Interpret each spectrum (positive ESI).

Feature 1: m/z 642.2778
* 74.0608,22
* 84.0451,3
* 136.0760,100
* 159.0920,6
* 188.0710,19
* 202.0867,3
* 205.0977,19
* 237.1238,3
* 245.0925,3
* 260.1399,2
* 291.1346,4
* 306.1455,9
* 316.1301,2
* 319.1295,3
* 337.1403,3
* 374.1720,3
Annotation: C31H40N5O10+; most likely C31H39N5O10 as [M+H]+. No structure assigned. Class: Carboxylic acids and derivatives. Estimated probability 0.95. Retention 659 s.
Peaks: 74.0608 = C3H8NO+ | 136.0760 = C8H10NO+ | 159.0920 = C10H11N2+ | 188.0710 = C11H10NO2+ | 205.0977 = C11H13N2O2+ | 306.1455 = C15H20N3O4+
Ranked candidates for C31H39N5O10 [M+H]+: CC(O)C(=O)NC(C(=O)NC(Cc1ccc(O)cc1)C(=O)NC(C(=O)NC(Cc1c[nH]c2ccccc12)C(=O)O)C(C)O)C(C)O (in silico): 0.21 | none of these: 0.79

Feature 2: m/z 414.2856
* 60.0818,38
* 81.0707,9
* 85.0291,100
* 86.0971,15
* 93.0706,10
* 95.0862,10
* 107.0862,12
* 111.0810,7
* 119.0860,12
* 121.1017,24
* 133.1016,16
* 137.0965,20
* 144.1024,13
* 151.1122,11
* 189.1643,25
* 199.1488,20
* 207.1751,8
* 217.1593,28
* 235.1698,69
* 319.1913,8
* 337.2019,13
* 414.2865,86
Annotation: CAR 15:2;O2, C22H39NO6, [M+H]+; acylcarnitine by its class-specific fragments. Retention 664 s.
Peaks: 60.0818 = C3H10N+ | 81.0707 = C6H9+ | 85.0291 = C4H5O2+ | 86.0971 = C5H12N+ | 93.0706 = C7H9+ | 95.0862 = C7H11+ | 107.0862 = C8H11+ | 111.0810 = C7H11O+ | 119.0860 = C9H11+ | 121.1017 = C9H13+ | 133.1016 = C10H13+ | 137.0965 = C9H13O+ | 144.1024 = C7H14NO2+ | 151.1122 = C10H15O+ | 189.1643 = C14H21+ | 199.1488 = C15H19+ | 207.1751 = C14H23O+ | 217.1593 = C15H21O+ | 235.1698 = C15H23O2+ | 319.1913 = C19H27O4+ | 337.2019 = C19H29O5+ | 414.2865 = C22H40NO6+ precursor

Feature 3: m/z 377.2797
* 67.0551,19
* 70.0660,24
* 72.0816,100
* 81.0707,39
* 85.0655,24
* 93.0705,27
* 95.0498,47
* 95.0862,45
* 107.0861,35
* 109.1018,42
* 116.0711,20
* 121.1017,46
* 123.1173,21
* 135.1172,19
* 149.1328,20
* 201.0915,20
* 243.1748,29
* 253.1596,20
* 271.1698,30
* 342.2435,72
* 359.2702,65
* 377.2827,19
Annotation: C22H37N2O3+; most likely C22H36N2O3 as [M+H]+. No structure assigned. Estimated probability 0.91. Retention 654 s.
Peaks: 67.0551 = C5H7+ | 70.0660 = C4H8N+ | 72.0816 = C4H10N+ | 81.0707 = C6H9+ | 85.0655 = C5H9O+ | 93.0705 = C7H9+ | 95.0498 = C6H7O+ | 95.0862 = C7H11+ | 107.0861 = C8H11+ | 109.1018 = C8H13+ | 116.0711 = C5H10NO2+ | 121.1017 = C9H13+ | 123.1173 = C9H15+ | 135.1172 = C10H15+ | 149.1328 = C11H17+ | 201.0915 = C13H13O2+ | 243.1748 = C17H23O+ | 342.2435 = C22H32NO2+ | 359.2702 = C22H35N2O2+ | 377.2827 = C22H37N2O3+ precursor

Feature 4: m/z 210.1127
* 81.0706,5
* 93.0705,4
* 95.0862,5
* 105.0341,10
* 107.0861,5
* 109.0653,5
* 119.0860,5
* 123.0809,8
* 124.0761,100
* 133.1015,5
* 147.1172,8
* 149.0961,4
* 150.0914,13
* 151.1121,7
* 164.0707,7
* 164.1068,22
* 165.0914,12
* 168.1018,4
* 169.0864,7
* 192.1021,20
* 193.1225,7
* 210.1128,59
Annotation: C11H16NO3+; most likely C11H15NO3 as [M+H]+. No structure assigned. Estimated probability 0.80. Retention 666 s.
Peaks: 81.0706 = C6H9+ | 93.0705 = C7H9+ | 95.0862 = C7H11+ | 105.0341 = C7H5O+ | 107.0861 = C8H11+ | 109.0653 = C7H9O+ | 119.0860 = C9H11+ | 123.0809 = C8H11O+ | 124.0761 = C7H10NO+ | 133.1015 = C10H13+ | 149.0961 = C10H13O+ | 150.0914 = C9H12NO+ | 151.1121 = C10H15O+ | 164.0707 = C9H10NO2+ | 164.1068 = C10H14NO+ | 165.0914 = C10H13O2+ | 168.1018 = C9H14NO2+ | 169.0864 = C9H13O3+ | 192.1021 = C11H14NO2+ | 210.1128 = C11H16NO3+ precursor

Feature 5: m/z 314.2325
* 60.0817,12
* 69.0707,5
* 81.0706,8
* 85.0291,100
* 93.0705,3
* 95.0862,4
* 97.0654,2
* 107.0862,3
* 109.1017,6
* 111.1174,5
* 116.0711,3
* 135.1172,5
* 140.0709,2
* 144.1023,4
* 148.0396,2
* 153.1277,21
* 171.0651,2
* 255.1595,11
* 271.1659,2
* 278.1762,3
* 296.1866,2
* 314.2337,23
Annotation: Fragments are those of a acylcarnitine. Mass fits CAR 10:1, C17H31NO4, as [M+H]+. Retention 650 s.
Peaks: 60.0817 = C3H10N+ | 69.0707 = C5H9+ | 81.0706 = C6H9+ | 85.0291 = C4H5O2+ | 95.0862 = C7H11+ | 109.1017 = C8H13+ | 111.1174 = C8H15+ | 135.1172 = C10H15+ | 153.1277 = C10H17O+ | 255.1595 = C14H23O4+ | 314.2337 = C17H32NO4+ precursor

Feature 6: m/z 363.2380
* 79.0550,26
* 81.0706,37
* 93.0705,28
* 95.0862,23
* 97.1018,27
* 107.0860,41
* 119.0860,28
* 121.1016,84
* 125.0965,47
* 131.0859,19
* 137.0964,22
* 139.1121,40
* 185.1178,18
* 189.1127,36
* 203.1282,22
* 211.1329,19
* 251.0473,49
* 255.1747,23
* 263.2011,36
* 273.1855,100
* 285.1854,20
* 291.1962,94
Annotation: C18H35O7+; most likely C18H34O7 as [M+H]+. No structure assigned. Estimated probability 0.98. Retention 674 s.
Peaks: 79.0550 = C6H7+ | 81.0706 = C6H9+ | 93.0705 = C7H9+ | 95.0862 = C7H11+ | 97.1018 = C7H13+ | 107.0860 = C8H11+ | 119.0860 = C9H11+ | 121.1016 = C9H13+ | 125.0965 = C8H13O+ | 131.0859 = C10H11+ | 137.0964 = C9H13O+ | 139.1121 = C9H15O+ | 185.1178 = C10H17O3+ | 189.1127 = C9H17O4+ | 203.1282 = C10H19O4+ | 263.2011 = C17H27O2+ | 273.1855 = C18H25O2+ | 291.1962 = C18H27O3+

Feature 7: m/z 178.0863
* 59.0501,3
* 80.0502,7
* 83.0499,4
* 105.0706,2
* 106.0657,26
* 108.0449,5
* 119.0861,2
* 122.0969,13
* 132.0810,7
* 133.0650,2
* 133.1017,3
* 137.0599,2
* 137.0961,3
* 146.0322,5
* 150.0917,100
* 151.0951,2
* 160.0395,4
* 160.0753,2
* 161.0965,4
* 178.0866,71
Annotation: Composition C10H12NO2+; not identified further. Estimated probability 1.00. Retention 673 s.
Peaks: 80.0502 = C5H6N+ | 106.0657 = C7H8N+ | 108.0449 = C6H6NO+ | 122.0969 = C8H12N+ | 132.0810 = C9H10N+ | 150.0917 = C9H12NO+ | 178.0866 = C10H12NO2+ precursor

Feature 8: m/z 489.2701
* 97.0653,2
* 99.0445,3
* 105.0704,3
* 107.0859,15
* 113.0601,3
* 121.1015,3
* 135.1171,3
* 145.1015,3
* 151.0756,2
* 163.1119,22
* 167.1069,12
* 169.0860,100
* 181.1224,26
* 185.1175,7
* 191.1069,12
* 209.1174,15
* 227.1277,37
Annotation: Composition C24H41O10+; not identified further. Estimated probability 0.99. Retention 669 s.
Peaks: 107.0859 = C8H11+ | 163.1119 = C11H15O+ | 167.1069 = C10H15O2+ | 169.0860 = C9H13O3+ | 181.1224 = C11H17O2+ | 185.1175 = C10H17O3+ | 191.1069 = C12H15O2+ | 209.1174 = C12H17O3+ | 227.1277 = C12H19O4+

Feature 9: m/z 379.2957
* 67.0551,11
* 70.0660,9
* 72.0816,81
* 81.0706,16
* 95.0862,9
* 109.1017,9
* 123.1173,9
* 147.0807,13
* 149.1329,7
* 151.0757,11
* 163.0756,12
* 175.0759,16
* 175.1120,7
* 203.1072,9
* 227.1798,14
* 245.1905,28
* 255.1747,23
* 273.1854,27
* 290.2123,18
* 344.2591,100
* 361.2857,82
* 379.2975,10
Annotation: C22H39N2O3+; most likely C22H38N2O3 as [M+H]+. No structure assigned. Estimated probability 0.87. Retention 673 s.
Peaks: 67.0551 = C5H7+ | 70.0660 = C4H8N+ | 72.0816 = C4H10N+ | 81.0706 = C6H9+ | 95.0862 = C7H11+ | 109.1017 = C8H13+ | 123.1173 = C9H15+ | 147.0807 = C10H11O+ | 149.1329 = C11H17+ | 151.0757 = C9H11O2+ | 163.0756 = C10H11O2+ | 175.0759 = C11H11O2+ | 175.1120 = C12H15O+ | 203.1072 = C13H15O2+ | 245.1905 = C17H25O+ | 290.2123 = C18H28NO2+ | 344.2591 = C22H34NO2+ | 361.2857 = C22H37N2O2+ | 379.2975 = C22H39N2O3+ precursor

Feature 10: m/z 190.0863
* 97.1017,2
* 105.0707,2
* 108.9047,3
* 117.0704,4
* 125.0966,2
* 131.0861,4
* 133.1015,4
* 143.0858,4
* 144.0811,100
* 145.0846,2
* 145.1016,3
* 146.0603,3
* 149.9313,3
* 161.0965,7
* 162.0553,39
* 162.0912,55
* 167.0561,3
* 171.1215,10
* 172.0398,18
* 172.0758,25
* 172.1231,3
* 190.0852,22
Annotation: Composition C11H12NO2+; not identified further. May be an in-source fragment. Estimated probability 0.99. Retention 651 s.
Peaks: 131.0861 = C10H11+ | 144.0811 = C10H10N+ | 162.0553 = C9H8NO2+ | 162.0912 = C10H12NO+ | 172.0758 = C11H10NO+ | 190.0852 = C11H12NO2+ precursor

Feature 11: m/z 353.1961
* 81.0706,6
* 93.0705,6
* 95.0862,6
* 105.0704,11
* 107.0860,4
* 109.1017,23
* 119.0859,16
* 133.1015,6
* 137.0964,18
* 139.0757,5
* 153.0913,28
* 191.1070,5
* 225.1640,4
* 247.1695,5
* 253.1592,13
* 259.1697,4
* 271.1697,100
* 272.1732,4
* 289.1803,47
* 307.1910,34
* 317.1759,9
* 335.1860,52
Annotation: C19H29O6+; most likely C19H28O6 as [M+H]+. No structure assigned. Estimated probability 0.87. Retention 656 s.
Peaks: 81.0706 = C6H9+ | 93.0705 = C7H9+ | 95.0862 = C7H11+ | 105.0704 = C8H9+ | 109.1017 = C8H13+ | 119.0859 = C9H11+ | 133.1015 = C10H13+ | 137.0964 = C9H13O+ | 139.0757 = C8H11O2+ | 153.0913 = C9H13O2+ | 191.1070 = C12H15O2+ | 247.1695 = C16H23O2+ | 253.1592 = C18H21O+ | 271.1697 = C18H23O2+ | 289.1803 = C18H25O3+ | 307.1910 = C18H27O4+ | 317.1759 = C19H25O4+ | 335.1860 = C19H27O5+

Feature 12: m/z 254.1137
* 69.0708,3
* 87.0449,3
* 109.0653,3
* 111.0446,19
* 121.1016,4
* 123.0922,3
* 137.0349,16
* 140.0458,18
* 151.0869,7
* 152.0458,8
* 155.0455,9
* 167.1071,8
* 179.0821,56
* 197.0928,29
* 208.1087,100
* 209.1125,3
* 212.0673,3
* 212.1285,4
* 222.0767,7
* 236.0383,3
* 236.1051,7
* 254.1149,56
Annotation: Ion formula probably C11H16N3O4+. Estimated probability 0.63. Retention 663 s.
Peaks: 111.0446 = C6H7O2+ | 137.0349 = C6H5N2O2+ | 140.0458 = C5H6N3O2+ | 151.0869 = C8H11N2O+ | 152.0458 = C6H6N3O2+ | 155.0455 = C6H7N2O3+ | 167.1071 = C10H15O2+ | 179.0821 = C9H11N2O2+ | 197.0928 = C9H13N2O3+ | 208.1087 = C10H14N3O2+ | 236.1051 = C11H14N3O3+ | 254.1149 = C11H16N3O4+ precursor

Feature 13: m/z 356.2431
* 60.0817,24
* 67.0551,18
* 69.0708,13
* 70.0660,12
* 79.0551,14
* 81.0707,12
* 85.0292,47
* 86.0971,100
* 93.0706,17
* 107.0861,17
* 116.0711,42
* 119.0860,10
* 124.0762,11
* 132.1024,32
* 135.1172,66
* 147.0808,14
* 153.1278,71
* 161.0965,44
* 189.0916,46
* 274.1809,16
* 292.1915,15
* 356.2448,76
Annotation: acylcarnitine; CAR 12:2;O; C19H33NO5; [M+H]+. Only the carbons, unsaturation and extra oxygens of the chain are known. Retention 657 s.
Peaks: 60.0817 = C3H10N+ | 67.0551 = C5H7+ | 69.0708 = C5H9+ | 70.0660 = C4H8N+ | 79.0551 = C6H7+ | 81.0707 = C6H9+ | 85.0292 = C4H5O2+ | 86.0971 = C5H12N+ | 93.0706 = C7H9+ | 107.0861 = C8H11+ | 116.0711 = C5H10NO2+ | 119.0860 = C9H11+ | 124.0762 = C7H10NO+ | 132.1024 = C6H14NO2+ | 135.1172 = C10H15+ | 147.0808 = C10H11O+ | 153.1278 = C10H17O+ | 161.0965 = C11H13O+ | 189.0916 = C12H13O2+ | 274.1809 = C17H24NO2+ | 292.1915 = C17H26NO3+ | 356.2448 = C19H34NO5+ precursor

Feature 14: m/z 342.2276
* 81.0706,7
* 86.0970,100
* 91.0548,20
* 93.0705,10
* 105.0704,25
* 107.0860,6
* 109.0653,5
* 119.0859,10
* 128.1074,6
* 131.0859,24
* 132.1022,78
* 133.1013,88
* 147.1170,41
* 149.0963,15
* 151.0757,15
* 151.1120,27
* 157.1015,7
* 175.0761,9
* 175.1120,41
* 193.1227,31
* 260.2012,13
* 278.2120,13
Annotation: C18H32NO5+; most likely C18H31NO5 as [M+H]+. No structure assigned. Class: Carboxylic acids and derivatives. Estimated probability 0.98. Retention 658 s.
Peaks: 81.0706 = C6H9+ | 86.0970 = C5H12N+ | 91.0548 = C7H7+ | 93.0705 = C7H9+ | 105.0704 = C8H9+ | 107.0860 = C8H11+ | 109.0653 = C7H9O+ | 119.0859 = C9H11+ | 128.1074 = C7H14NO+ | 131.0859 = C10H11+ | 132.1022 = C6H14NO2+ | 133.1013 = C10H13+ | 147.1170 = C11H15+ | 149.0963 = C10H13O+ | 151.0757 = C9H11O2+ | 151.1120 = C10H15O+ | 157.1015 = C12H13+ | 175.0761 = C11H11O2+ | 175.1120 = C12H15O+ | 193.1227 = C12H17O2+ | 260.2012 = C17H26NO+ | 278.2120 = C17H28NO2+

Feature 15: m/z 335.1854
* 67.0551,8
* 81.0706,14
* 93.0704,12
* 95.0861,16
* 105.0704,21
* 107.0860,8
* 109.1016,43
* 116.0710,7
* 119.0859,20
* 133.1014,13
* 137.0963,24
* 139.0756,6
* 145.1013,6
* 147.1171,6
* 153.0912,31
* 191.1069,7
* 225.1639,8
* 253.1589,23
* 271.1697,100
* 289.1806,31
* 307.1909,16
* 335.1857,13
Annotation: Composition C19H27O5+; not identified further. Estimated probability 0.98. Retention 656 s.
Peaks: 67.0551 = C5H7+ | 81.0706 = C6H9+ | 93.0704 = C7H9+ | 95.0861 = C7H11+ | 105.0704 = C8H9+ | 107.0860 = C8H11+ | 109.1016 = C8H13+ | 119.0859 = C9H11+ | 133.1014 = C10H13+ | 137.0963 = C9H13O+ | 139.0756 = C8H11O2+ | 145.1013 = C11H13+ | 147.1171 = C11H15+ | 153.0912 = C9H13O2+ | 191.1069 = C12H15O2+ | 225.1639 = C17H21+ | 253.1589 = C18H21O+ | 271.1697 = C18H23O2+ | 289.1806 = C18H25O3+ | 307.1909 = C18H27O4+ | 335.1857 = C19H27O5+ precursor

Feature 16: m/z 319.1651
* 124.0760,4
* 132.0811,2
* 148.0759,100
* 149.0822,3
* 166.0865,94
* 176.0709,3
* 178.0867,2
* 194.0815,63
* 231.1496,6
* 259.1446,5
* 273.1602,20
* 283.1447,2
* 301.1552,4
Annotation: Composition C17H23N2O4+; not identified further. Estimated probability 0.99. Retention 674 s.
Peaks: 148.0759 = C9H10NO+ | 166.0865 = C9H12NO2+ | 194.0815 = C10H12NO3+ | 231.1496 = C14H19N2O+ | 259.1446 = C15H19N2O2+ | 273.1602 = C16H21N2O2+ | 301.1552 = C17H21N2O3+

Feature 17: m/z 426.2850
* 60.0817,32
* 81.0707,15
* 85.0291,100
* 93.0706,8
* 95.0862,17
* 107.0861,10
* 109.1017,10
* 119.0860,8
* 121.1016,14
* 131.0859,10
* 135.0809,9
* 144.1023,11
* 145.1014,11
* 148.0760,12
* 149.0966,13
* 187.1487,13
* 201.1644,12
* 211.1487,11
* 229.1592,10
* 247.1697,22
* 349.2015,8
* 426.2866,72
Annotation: CAR 16:3;O2, C23H39NO6, [M+H]+; acylcarnitine by its class-specific fragments. The places of the oxygens and of any double bond are not determined. Retention 675 s.
Peaks: 60.0817 = C3H10N+ | 81.0707 = C6H9+ | 85.0291 = C4H5O2+ | 93.0706 = C7H9+ | 95.0862 = C7H11+ | 107.0861 = C8H11+ | 109.1017 = C8H13+ | 119.0860 = C9H11+ | 121.1016 = C9H13+ | 131.0859 = C10H11+ | 135.0809 = C9H11O+ | 144.1023 = C7H14NO2+ | 145.1014 = C11H13+ | 148.0760 = C9H10NO+ | 149.0966 = C10H13O+ | 187.1487 = C14H19+ | 201.1644 = C15H21+ | 211.1487 = C16H19+ | 229.1592 = C16H21O+ | 247.1697 = C16H23O2+ | 349.2015 = C20H29O5+ | 426.2866 = C23H40NO6+ precursor

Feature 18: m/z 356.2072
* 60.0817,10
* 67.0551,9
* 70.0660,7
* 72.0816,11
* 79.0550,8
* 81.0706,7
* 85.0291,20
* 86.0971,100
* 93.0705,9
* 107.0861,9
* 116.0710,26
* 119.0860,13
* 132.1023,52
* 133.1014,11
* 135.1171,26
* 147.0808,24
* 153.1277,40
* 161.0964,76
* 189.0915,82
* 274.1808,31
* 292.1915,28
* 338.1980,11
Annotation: Composition C18H30NO6+; not identified further. Class: Carboxylic acids and derivatives. Estimated probability 0.99. Retention 659 s.
Peaks: 60.0817 = C3H10N+ | 67.0551 = C5H7+ | 70.0660 = C4H8N+ | 72.0816 = C4H10N+ | 79.0550 = C6H7+ | 81.0706 = C6H9+ | 85.0291 = C4H5O2+ | 86.0971 = C5H12N+ | 93.0705 = C7H9+ | 107.0861 = C8H11+ | 116.0710 = C5H10NO2+ | 119.0860 = C9H11+ | 132.1023 = C6H14NO2+ | 133.1014 = C10H13+ | 135.1171 = C10H15+ | 147.0808 = C10H11O+ | 153.1277 = C10H17O+ | 161.0964 = C11H13O+ | 189.0915 = C12H13O2+ | 274.1808 = C17H24NO2+ | 292.1915 = C17H26NO3+ | 338.1980 = C18H28NO5+

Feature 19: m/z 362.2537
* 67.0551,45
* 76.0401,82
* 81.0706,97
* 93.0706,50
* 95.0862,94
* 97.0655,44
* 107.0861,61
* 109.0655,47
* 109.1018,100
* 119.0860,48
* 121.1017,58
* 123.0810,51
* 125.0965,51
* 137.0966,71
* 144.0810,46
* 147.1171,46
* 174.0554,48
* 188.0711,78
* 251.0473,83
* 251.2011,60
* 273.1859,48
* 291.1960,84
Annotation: Composition C18H36NO6+; not identified further. Estimated probability 0.99. Retention 658 s.
Peaks: 67.0551 = C5H7+ | 81.0706 = C6H9+ | 93.0706 = C7H9+ | 95.0862 = C7H11+ | 97.0655 = C6H9O+ | 107.0861 = C8H11+ | 109.0655 = C7H9O+ | 109.1018 = C8H13+ | 119.0860 = C9H11+ | 121.1017 = C9H13+ | 123.0810 = C8H11O+ | 125.0965 = C8H13O+ | 137.0966 = C9H13O+ | 147.1171 = C11H15+ | 251.2011 = C16H27O2+ | 273.1859 = C18H25O2+ | 291.1960 = C18H27O3+

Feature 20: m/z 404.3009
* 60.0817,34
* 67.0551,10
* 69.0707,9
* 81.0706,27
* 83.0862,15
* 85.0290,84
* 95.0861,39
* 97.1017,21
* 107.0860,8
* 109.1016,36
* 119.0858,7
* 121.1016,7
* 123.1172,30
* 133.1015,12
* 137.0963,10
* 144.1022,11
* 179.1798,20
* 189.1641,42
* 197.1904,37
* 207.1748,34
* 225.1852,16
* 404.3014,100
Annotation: acylcarnitine; CAR 14:0;O2; C21H41NO6; [M+H]+. Retention 654 s.
Peaks: 60.0817 = C3H10N+ | 67.0551 = C5H7+ | 69.0707 = C5H9+ | 81.0706 = C6H9+ | 83.0862 = C6H11+ | 85.0290 = C4H5O2+ | 95.0861 = C7H11+ | 97.1017 = C7H13+ | 107.0860 = C8H11+ | 109.1016 = C8H13+ | 119.0858 = C9H11+ | 121.1016 = C9H13+ | 123.1172 = C9H15+ | 133.1015 = C10H13+ | 137.0963 = C9H13O+ | 144.1022 = C7H14NO2+ | 179.1798 = C13H23+ | 189.1641 = C14H21+ | 197.1904 = C13H25O+ | 207.1748 = C14H23O+ | 225.1852 = C14H25O2+ | 404.3014 = C21H42NO6+ precursor

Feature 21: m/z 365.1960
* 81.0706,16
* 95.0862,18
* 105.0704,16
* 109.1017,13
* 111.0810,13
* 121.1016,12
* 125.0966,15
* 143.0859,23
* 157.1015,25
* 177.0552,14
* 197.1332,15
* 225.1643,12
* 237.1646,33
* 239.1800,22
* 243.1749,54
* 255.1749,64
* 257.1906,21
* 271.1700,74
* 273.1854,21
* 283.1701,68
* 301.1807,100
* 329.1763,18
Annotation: C20H29O6+; most likely C20H28O6 as [M+H]+. No structure assigned. Estimated probability 0.94. Retention 653 s.
Peaks: 81.0706 = C6H9+ | 95.0862 = C7H11+ | 105.0704 = C8H9+ | 109.1017 = C8H13+ | 111.0810 = C7H11O+ | 121.1016 = C9H13+ | 125.0966 = C8H13O+ | 143.0859 = C11H11+ | 157.1015 = C12H13+ | 177.0552 = C10H9O3+ | 197.1332 = C15H17+ | 225.1643 = C17H21+ | 237.1646 = C18H21+ | 239.1800 = C18H23+ | 243.1749 = C17H23O+ | 255.1749 = C18H23O+ | 257.1906 = C18H25O+ | 271.1700 = C18H23O2+ | 273.1854 = C18H25O2+ | 283.1701 = C19H23O2+ | 301.1807 = C19H25O3+ | 329.1763 = C20H25O4+
Ranked candidates for C20H28O6 [M+H]+: gibberellin A44 diacid, C=C1CC23CC1(O)CCC2C1(CO)CCCC(C)(C(=O)O)C1C3C(=O)O: 0.14 | none of these: 0.86

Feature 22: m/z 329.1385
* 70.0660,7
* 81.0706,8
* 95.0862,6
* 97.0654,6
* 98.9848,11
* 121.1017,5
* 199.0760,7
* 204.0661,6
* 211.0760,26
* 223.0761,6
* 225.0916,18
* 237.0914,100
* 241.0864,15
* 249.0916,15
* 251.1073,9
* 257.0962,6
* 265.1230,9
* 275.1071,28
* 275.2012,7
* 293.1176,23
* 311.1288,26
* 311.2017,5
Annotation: Composition C19H21O5+; not identified further. Class: Diarylheptanoids. Estimated probability 1.00. Retention 660 s.
Peaks: 81.0706 = C6H9+ | 95.0862 = C7H11+ | 97.0654 = C6H9O+ | 121.1017 = C9H13+ | 199.0760 = C13H11O2+ | 211.0760 = C14H11O2+ | 223.0761 = C15H11O2+ | 225.0916 = C15H13O2+ | 237.0914 = C16H13O2+ | 241.0864 = C15H13O3+ | 249.0916 = C17H13O2+ | 251.1073 = C17H15O2+ | 257.0962 = C19H13O+ | 265.1230 = C18H17O2+ | 275.1071 = C19H15O2+ | 293.1176 = C19H17O3+ | 311.1288 = C19H19O4+

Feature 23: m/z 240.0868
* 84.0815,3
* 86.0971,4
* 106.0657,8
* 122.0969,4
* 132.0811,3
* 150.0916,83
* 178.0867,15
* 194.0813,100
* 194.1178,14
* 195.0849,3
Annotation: C11H14NO5+; most likely C11H13NO5 as [M+H]+. No structure assigned. Estimated probability 0.86. Retention 672 s.
Peaks: 106.0657 = C7H8N+ | 150.0916 = C9H12NO+ | 178.0867 = C10H12NO2+ | 194.0813 = C10H12NO3+

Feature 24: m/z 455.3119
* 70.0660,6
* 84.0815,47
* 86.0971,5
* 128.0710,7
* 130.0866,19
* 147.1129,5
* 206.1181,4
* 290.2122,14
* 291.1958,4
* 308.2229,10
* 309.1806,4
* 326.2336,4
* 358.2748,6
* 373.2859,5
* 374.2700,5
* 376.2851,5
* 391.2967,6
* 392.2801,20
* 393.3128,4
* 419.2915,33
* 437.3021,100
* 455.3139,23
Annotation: C24H43N2O6+; most likely C24H42N2O6 as [M+H]+. No structure assigned. Estimated probability 0.70. Retention 652 s.
Peaks: 70.0660 = C4H8N+ | 84.0815 = C5H10N+ | 86.0971 = C5H12N+ | 128.0710 = C6H10NO2+ | 130.0866 = C6H12NO2+ | 147.1129 = C6H15N2O2+ | 290.2122 = C18H28NO2+ | 308.2229 = C18H30NO3+ | 358.2748 = C23H36NO2+ | 373.2859 = C23H37N2O2+ | 374.2700 = C23H36NO3+ | 376.2851 = C23H38NO3+ | 391.2967 = C23H39N2O3+ | 392.2801 = C23H38NO4+ | 419.2915 = C24H39N2O4+ | 437.3021 = C24H41N2O5+ | 455.3139 = C24H43N2O6+ precursor

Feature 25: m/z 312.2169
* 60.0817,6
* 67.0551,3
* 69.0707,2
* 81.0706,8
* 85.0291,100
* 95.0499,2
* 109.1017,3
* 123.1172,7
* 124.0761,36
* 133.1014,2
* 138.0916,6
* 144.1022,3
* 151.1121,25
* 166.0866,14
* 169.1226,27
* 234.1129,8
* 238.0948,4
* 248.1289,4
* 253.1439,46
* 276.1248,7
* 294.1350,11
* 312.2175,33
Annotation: Lipid: CAR 10:2 (C17H29NO4, [M+H]+). Retention 658 s.
Peaks: 60.0817 = C3H10N+ | 81.0706 = C6H9+ | 85.0291 = C4H5O2+ | 123.1172 = C9H15+ | 124.0761 = C7H10NO+ | 138.0916 = C8H12NO+ | 151.1121 = C10H15O+ | 166.0866 = C9H12NO2+ | 169.1226 = C10H17O2+ | 253.1439 = C14H21O4+ | 312.2175 = C17H30NO4+ precursor

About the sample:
Sample origin: Mus musculus
Acquired on: Q-Exactive
Study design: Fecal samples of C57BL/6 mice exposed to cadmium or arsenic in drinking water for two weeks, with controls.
Sample metadata: time: 2 weeks exposure; method: nanoLC Q-Exactive positive DDA; material: feces; strain: C57BL/6; medium: drinking water
Study: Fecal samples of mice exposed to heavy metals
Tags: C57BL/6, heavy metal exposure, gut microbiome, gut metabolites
